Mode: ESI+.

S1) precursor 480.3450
86.0966: 3 "C5H12N+"; 94.0684: 1; 98.9839: 1 "H4O4P+"; 104.1077: 18 "C5H14NO+"; 105.1038: 1; 125.0016: 11; 151.1062: 1; 153.0150: 1; 157.0214: 1; 157.0800: 1; 180.9912: 1; 181.0255: 6 "C5H10O5P+"; 184.0736: 20 "C5H15NO4P+"; 184.1578: 1; 185.0751: 3; 210.8774: 1; 230.0881: 1; 233.1582: 1; 240.1004: 6 "C8H19NO5P+"; 251.9348: 1; 300.7195: 1; 308.2965: 2 "C20H38NO+ (loss of C4H13O5P)"; 313.2740: 4 "C19H37O3+ (loss of C5H14NO3P)"; 336.1402: 1; 339.2912: 14 "C21H39O3+ (loss of C3H12NO3P)"; 340.2928: 1; 348.3669: 1; 384.1791: 1; 385.9605: 1; 386.9481: 1; 405.2009: 1; 419.2580: 1; 429.7849: 1; 462.3043: 2; 463.2646: 1; 480.3455: 100 "precursor"
Likely formula C24H50NO6P ([M+H]+, ion C24H51NO6P+). Class: Glycerophospholipids. RT 7.5 min.

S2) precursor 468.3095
81.0676: 5; 85.0983: 4; 95.0867: 7 "C7H11+"; 98.9874: 4; 115.0566: 5; 137.1315: 5; 140.0565: 4; 155.0080: 7; 194.9563: 4; 261.2238: 6; 270.1729: 5; 271.2591: 7; 296.2940: 16; 313.2892: 6; 317.1912: 4; 319.0664: 5; 327.2021: 5; 327.2903: 100 "C20H39O3+ (loss of C2H8NO4P)"; 328.2996: 18; 337.2041: 9; 343.1469: 5; 351.7229: 4; 375.2762: 4; 397.1322: 4; 407.2465: 5; 408.8505: 4; 417.9784: 4; 423.2760: 13; 424.2918: 5; 424.6699: 4; 425.2929: 4; 450.2948: 21; 451.2951: 4; 465.3182: 5; 466.3320: 58; 468.3076: 72 "precursor"
Fragments are those of a lysophosphatidylethanolamine. Mass fits LPE 17:0, C22H46NO7P, as [M+H]+. Branching and the place of the chain on the backbone are not determined. RT 7.6 min.

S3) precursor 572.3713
86.0963: 7 "C5H12N+"; 100.9461: 2; 104.1060: 18; 105.1087: 7; 125.0000: 6 "C2H6O4P+"; 128.9268: 2; 181.0280: 2; 184.0106: 3; 184.0750: 89; 185.0758: 3; 200.9309: 2; 245.9052: 2; 258.1053: 9; 291.9482: 2; 307.1640: 3; 317.1086: 2; 330.8653: 2; 337.1066: 2; 376.9655: 2; 389.3020: 5; 428.0856: 2; 449.2456: 2; 451.1683: 2; 455.7649: 2; 460.8774: 2; 466.9469: 2; 502.3639: 2; 503.5528: 3; 510.7679: 2; 515.1857: 2; 526.5153: 2; 531.5153: 2; 538.5063: 2; 554.3627: 5 "C30H53NO6P+ (loss of H2O)"; 570.3480: 3; 572.3707: 100 "precursor"
lysophosphatidylcholine; LPC 22:4; C30H54NO7P; [M+H]+. RT 7.6 min.

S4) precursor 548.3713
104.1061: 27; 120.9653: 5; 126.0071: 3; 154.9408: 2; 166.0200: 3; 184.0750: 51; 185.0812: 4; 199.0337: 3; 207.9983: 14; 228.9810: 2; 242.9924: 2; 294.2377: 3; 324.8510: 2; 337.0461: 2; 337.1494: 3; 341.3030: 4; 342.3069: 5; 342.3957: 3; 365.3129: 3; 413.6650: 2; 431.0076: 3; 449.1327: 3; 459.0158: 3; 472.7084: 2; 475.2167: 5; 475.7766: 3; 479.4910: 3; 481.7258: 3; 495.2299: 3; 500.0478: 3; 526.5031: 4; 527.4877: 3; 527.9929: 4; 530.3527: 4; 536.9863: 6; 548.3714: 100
Lipid: LPC 20:2 (C28H54NO7P, [M+H]+). Double-bond position and branching are not determined. RT 7.8 min.

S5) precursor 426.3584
83.0535: 2; 85.0285: 25 "C4H5O2+"; 87.0365: 2; 135.1170: 5 "C10H15+"; 144.0997: 3; 157.0276: 2; 167.0219: 2; 167.1735: 2; 190.9272: 2; 226.7758: 1; 252.0345: 2; 254.1996: 1; 262.9984: 3; 263.1237: 1; 271.9758: 2; 294.0186: 1; 298.1708: 1; 302.9661: 2; 308.8725: 1; 308.9441: 2; 311.2293: 1; 333.1289: 2; 334.8221: 1; 353.1997: 1; 357.1870: 1; 357.2329: 3; 358.8481: 1; 359.2432: 1; 367.2846: 4 "C22H39O4+ (loss of C3H9N)"; 381.1750: 3; 406.7283: 2; 423.0836: 3; 423.1896: 2; 423.7682: 2; 426.3577: 100 "precursor"
Ion formula C25H48NO4+; adduct and structure open. Class: Fatty Acyls. RT 7.9 min.

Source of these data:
Source: Mus musculus
Instrument: maXis
Material: small intestine
Dataset: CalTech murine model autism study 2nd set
